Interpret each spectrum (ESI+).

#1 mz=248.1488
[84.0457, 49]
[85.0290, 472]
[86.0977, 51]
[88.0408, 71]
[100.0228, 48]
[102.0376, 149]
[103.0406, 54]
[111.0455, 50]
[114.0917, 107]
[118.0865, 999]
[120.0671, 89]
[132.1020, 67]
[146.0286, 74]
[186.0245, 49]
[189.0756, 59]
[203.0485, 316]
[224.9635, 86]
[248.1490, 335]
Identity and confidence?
Assigned ions: 118.0865 C5H12NO2+, 114.0917 C6H12NO+, 85.0290 C4H5O2+. Level 3: CAR 4:0;O | C11H21NO5 | [M+H]+. Eluted at 0.4 min.

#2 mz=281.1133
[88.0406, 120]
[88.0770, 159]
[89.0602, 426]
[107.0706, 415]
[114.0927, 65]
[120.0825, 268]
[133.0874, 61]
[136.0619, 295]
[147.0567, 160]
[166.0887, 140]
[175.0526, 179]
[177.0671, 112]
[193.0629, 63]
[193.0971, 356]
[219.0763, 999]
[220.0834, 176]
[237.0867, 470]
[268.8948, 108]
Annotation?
Fragment formulas: 237.0867 C11H13N2O4+, 219.0763 C11H11N2O3+, 89.0602 C4H9O2+. Tentative composition C13H17N2O5+. Class: Benzene and substituted derivatives. Eluted at 1.1 min.
Possible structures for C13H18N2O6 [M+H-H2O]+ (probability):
0.26 Cc1ccc(NC(=O)OCCO)cc1NC(=O)OCCO
0.74 something else

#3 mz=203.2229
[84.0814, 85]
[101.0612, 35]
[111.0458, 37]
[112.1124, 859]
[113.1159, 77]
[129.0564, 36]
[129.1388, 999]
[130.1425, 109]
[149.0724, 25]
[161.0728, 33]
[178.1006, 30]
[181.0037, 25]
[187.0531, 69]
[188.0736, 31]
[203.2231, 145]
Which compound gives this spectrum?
Assigned ions: 129.1388 C7H17N2+, 84.0814 C5H10N+. [M+H]+ of C10H26N4: Spermine, NCCCNCCCCNCCCN. Class: Organonitrogen compounds. Eluted at 1.8 min.
Possible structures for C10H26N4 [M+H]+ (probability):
0.92 Spermine, NCCCNCCCCNCCCN
0.08 something else

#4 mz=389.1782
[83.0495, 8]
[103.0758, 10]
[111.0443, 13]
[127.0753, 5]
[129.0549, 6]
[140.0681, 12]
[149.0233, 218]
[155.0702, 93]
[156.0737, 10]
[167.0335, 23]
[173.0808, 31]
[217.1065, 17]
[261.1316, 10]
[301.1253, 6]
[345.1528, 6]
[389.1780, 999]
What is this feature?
Ion C16H30NaO9+, likely [M+Na]+ of C16H30O9; structure open. This ion alone may not settle the call. Eluted at 2.5 min.

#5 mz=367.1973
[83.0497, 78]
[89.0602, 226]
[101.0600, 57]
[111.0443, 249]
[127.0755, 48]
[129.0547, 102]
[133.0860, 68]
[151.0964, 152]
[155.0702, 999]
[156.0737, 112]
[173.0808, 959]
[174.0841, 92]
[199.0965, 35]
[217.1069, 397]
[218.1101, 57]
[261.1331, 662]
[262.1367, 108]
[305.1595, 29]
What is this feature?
Peaks explained: 261.1331 C12H21O6+, 151.0964 C6H15O4+, 129.0547 C6H9O3+, 111.0443 C6H7O2+, 89.0602 C4H9O2+, 83.0497 C5H7O+. Ion C16H31O9+, likely [M+H]+ of C16H30O9; structure open. Eluted at 2.5 min.
Possible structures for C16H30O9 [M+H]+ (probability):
0.16 O=C(O)CCCCC(=O)OCCOCCOCCOCCOCCO
0.06 O=C(CCCCC(=O)OCCOCCOCCO)OCCOCCO (in silico)
0.78 something else

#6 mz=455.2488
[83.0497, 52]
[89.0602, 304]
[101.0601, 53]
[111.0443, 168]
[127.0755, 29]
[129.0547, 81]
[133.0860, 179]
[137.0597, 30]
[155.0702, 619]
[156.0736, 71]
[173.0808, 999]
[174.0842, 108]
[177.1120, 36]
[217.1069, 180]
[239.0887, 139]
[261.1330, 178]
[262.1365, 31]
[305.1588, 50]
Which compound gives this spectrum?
Main product ions: 261.1330 C12H21O6+, 89.0602 C4H9O2+. Ion C20H39O11+, likely [M+H]+ of C20H38O11; structure open. Eluted at 2.8 min.
Possible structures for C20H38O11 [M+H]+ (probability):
0.43 O=C(O)CCCCC(=O)OCCOCCOCCOCCOCCOCCOCCO
0.57 something else

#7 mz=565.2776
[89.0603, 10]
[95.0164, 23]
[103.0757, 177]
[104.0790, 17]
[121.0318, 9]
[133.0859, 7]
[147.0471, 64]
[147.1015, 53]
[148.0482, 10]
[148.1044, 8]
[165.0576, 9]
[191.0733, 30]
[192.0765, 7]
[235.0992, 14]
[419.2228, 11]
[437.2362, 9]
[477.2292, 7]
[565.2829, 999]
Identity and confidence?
Ion C24H46NaO13+, likely [M+Na]+ of C24H46O13; structure open. This ion alone may not settle the call. Eluted at 3.0 min.

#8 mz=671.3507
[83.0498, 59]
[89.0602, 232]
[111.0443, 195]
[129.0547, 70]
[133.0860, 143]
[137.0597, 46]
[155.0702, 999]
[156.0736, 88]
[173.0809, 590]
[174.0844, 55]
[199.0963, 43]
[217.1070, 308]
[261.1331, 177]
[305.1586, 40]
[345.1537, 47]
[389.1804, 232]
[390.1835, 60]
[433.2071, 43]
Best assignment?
Assigned ions: 389.1804 C18H29O9+, 261.1331 C12H21O6+, 111.0443 C6H7O2+, 89.0602 C4H9O2+. Ion C30H55O16+, likely [M+H]+ of C30H54O16; structure open. Class: Carboxylic acids and derivatives. Eluted at 3.7 min.
Possible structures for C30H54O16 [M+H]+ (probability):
0.10 O=C(O)CCCCC(=O)OCCOCCOCCOCCOCCOCCOCCOCCOCCOC(=O)CCCCC(=O)O
0.90 something else

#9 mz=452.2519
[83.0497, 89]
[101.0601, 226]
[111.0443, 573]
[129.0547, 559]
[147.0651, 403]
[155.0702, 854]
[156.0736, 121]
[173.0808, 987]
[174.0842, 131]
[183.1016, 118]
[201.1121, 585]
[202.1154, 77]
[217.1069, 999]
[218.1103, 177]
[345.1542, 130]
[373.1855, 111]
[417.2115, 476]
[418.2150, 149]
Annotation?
Fragment formulas: 417.2115 C20H33O9+, 201.1121 C10H17O4+, 129.0547 C6H9O3+, 111.0443 C6H7O2+. Ion C20H38NO10+, likely [M+NH4]+ of C20H34O10; structure open. Class: Carboxylic acids and derivatives. Eluted at 3.8 min.

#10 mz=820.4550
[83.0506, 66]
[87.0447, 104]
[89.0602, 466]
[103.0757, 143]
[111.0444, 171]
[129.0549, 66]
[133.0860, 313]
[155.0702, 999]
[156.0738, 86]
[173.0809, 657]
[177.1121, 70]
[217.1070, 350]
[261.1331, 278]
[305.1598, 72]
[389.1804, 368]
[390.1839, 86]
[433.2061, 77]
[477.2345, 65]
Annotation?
Peaks explained: 389.1804 C18H29O9+, 89.0602 C4H9O2+. Ion C36H70NO19+, likely [M+NH4]+ of C36H66O19; structure open. Class: Carboxylic acids and derivatives. Eluted at 3.9 min.

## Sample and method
Source: Homo sapiens
Instrument: Q Exactive
Study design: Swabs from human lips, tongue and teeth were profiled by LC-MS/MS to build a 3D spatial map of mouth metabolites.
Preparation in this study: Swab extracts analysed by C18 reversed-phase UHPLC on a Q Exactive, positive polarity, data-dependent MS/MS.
Method: C18 RP-UHPLC, Q Exactive, positive mode
Material: mouth swab
Dataset: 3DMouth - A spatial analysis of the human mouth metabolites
